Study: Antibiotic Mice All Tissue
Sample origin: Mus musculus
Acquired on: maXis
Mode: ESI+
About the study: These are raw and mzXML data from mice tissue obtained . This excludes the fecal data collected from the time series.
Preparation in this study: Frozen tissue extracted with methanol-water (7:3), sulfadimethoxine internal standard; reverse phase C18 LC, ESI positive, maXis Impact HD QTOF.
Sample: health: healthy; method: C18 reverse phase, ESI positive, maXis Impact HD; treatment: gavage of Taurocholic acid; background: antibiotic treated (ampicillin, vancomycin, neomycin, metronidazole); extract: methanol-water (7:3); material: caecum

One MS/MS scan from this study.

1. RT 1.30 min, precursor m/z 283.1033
Dominant (over 50%): 151.0601. Major (15 to 50%): 110.0379, 137.0486. Minor (4 to 15%): 146.0600 [C9H8NO+], 129.1062, 84.0815 [C5H10N+], 110.0725, 94.0424, 144.0838, 226.1154, 125.0713 [C6H9N2O+], 138.0448, 130.0629, 126.0574, 152.0680, 86.0241 [C3H4NO2+], 133.0426, 172.0761.
Which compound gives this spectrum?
Ion C11H15N4O5+, likely [M+H]+ of C11H14N4O5; structure open.
Structure candidates for C11H14N4O5 [M+H]+, most likely first: 0.18 1-Methylinosine, Cn1cnc2c(ncn2C2OC(CO)C(O)C2O)c1=O; 0.82 not listed
